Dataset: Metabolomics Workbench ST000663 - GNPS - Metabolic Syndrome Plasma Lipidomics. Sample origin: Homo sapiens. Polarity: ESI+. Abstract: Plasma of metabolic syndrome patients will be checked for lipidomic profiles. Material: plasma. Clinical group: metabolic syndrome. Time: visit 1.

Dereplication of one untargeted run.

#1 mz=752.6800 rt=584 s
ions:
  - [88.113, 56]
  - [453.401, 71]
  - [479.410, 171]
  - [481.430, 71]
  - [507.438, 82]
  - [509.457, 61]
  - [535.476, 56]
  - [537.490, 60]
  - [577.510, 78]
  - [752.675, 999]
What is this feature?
The ion is C46H90NO6+. Likely class: Glycerolipids.
Peaks: m/z 752.675 C46H90NO6+ precursor; m/z 577.510 C36H67NO4+•; m/z 537.490 C34H65O4+; m/z 535.476 C34H63O4+; m/z 509.457 C32H61O4+; m/z 507.438 C32H59O4+; m/z 479.410 C30H55O4+

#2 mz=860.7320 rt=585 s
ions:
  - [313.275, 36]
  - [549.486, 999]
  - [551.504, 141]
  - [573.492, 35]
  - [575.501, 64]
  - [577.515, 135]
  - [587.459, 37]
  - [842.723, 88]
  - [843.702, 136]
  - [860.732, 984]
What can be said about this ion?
Likely formula C53H94O7 ([M+NH4]+, ion C53H98NO7+).
Peaks: m/z 860.732 C53H98NO7+ precursor; m/z 843.702 C53H95O7+ (loss of NH3); m/z 842.723 C53H96NO6+ (loss of H2O); m/z 577.515 C37H69O4+; m/z 575.501 C37H67O4+; m/z 551.504 C35H67O4+; m/z 549.486 C35H65O4+

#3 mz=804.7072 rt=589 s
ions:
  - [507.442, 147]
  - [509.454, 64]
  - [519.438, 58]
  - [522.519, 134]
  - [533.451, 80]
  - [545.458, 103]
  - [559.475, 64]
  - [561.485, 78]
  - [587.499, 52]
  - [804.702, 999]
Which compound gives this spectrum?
The ion is C50H94NO6+. Likely class: Glycerolipids.
Peaks: m/z 804.702 C50H94NO6+ precursor; m/z 587.499 C38H67O4+; m/z 561.485 C36H65O4+; m/z 559.475 C36H63O4+; m/z 545.458 C35H61O4+; m/z 522.519 C38H66+•; m/z 519.438 C33H59O4+; m/z 509.454 C32H61O4+; m/z 507.442 C32H59O4+

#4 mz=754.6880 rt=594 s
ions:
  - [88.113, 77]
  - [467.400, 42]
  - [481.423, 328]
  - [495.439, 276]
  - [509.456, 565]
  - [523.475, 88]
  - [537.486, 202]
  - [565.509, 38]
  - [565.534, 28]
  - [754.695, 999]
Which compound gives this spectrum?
The ion is C46H92NO6+. Likely class: Glycerolipids.
Peaks: m/z 754.695 C46H92NO6+ precursor; m/z 537.486 C34H65O4+; m/z 523.475 C33H63O4+; m/z 509.456 C32H61O4+; m/z 495.439 C31H59O4+; m/z 481.423 C30H57O4+

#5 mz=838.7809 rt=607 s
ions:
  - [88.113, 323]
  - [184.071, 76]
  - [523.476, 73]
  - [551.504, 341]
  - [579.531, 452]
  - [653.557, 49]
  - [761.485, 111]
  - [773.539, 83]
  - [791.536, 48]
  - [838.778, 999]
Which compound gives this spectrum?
The ion is C52H104NO6+. Likely class: Glycerolipids.
Peaks: m/z 838.778 C52H104NO6+ precursor; m/z 579.531 C37H71O4+; m/z 551.504 C35H67O4+; m/z 523.476 C33H63O4+

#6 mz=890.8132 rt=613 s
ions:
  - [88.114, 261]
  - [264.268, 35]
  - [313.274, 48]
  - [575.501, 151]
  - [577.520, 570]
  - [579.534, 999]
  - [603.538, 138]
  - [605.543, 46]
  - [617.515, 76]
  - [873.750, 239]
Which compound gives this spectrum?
The ion is C56H108NO6+. Likely class: Glycerolipids.
Peaks: m/z 603.538 C39H71O4+; m/z 579.534 C37H71O4+; m/z 577.520 C37H69O4+; m/z 575.501 C37H67O4+; m/z 313.274 C19H37O3+

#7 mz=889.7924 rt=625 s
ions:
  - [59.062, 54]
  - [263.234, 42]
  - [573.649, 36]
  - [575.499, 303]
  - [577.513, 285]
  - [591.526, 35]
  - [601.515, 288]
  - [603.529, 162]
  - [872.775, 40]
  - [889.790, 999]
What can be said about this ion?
The ion is C55H105N2O6+. Another ion of the same compound would help confirm this.
Peaks: m/z 889.790 C55H105N2O6+ precursor; m/z 872.775 C55H102NO6+ (loss of NH3); m/z 603.529 C34H71N2O6+; m/z 591.526 C37H69NO4+•; m/z 577.513 C32H69N2O6+; m/z 575.499 C32H67N2O6+; m/z 263.234 C13H31N2O3+

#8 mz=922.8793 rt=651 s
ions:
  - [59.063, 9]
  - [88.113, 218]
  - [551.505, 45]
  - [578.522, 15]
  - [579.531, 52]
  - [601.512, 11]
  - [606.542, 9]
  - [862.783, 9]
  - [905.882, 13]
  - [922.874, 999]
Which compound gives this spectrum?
The ion is C58H116NO6+. Likely class: Glycerolipids.
Peaks: m/z 922.874 C58H116NO6+ precursor; m/z 579.531 C37H71O4+; m/z 551.505 C35H67O4+

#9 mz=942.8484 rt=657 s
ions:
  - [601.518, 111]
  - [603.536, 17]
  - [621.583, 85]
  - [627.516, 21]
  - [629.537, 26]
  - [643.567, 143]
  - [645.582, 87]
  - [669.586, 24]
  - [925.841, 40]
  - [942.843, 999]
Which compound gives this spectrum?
The ion is C60H112NO6+. Likely class: Glycerolipids.
Peaks: m/z 942.843 C60H112NO6+ precursor; m/z 925.841 C60H111NO5+•; m/z 669.586 C44H77O4+; m/z 645.582 C42H77O4+; m/z 643.567 C42H75O4+; m/z 629.537 C40H71NO4+•; m/z 621.583 C40H77O4+; m/z 603.536 C39H71O4+; m/z 601.518 C39H69O4+

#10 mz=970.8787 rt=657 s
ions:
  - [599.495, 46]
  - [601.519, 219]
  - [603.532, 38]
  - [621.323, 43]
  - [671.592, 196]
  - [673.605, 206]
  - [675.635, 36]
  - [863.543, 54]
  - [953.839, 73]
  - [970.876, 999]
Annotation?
The ion is C62H116NO6+. Likely class: Glycerolipids.
Peaks: m/z 970.876 C62H116NO6+ precursor; m/z 673.605 C43H79NO4+•; m/z 671.592 C44H79O4+; m/z 603.532 C39H71O4+; m/z 601.519 C39H69O4+; m/z 599.495 C38H65NO4+•

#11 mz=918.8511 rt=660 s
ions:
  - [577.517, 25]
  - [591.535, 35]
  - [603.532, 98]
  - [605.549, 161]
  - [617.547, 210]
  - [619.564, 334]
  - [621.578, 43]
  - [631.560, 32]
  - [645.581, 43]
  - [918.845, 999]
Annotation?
Level 3: TG 55:2 | C58H108O6 | [M+NH4]+. Sum composition; the individual chains are not resolved.
Peaks: m/z 918.845 C58H112NO6+ precursor; m/z 645.581 C42H77O4+; m/z 621.578 C40H77O4+; m/z 619.564 C40H75O4+; m/z 617.547 C40H73O4+; m/z 605.549 C39H73O4+; m/z 603.532 C39H71O4+; m/z 591.535 C38H71O4+; m/z 577.517 C37H69O4+

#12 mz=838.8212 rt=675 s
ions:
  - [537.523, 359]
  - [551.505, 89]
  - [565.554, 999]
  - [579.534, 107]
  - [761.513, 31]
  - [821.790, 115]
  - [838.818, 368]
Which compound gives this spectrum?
Best ion formula, uncertain: C53H108NO5+.
Peaks: m/z 838.818 C53H108NO5+ precursor; m/z 821.790 C53H105O5+ (loss of NH3); m/z 565.554 C37H73O3+; m/z 537.523 C35H69O3+
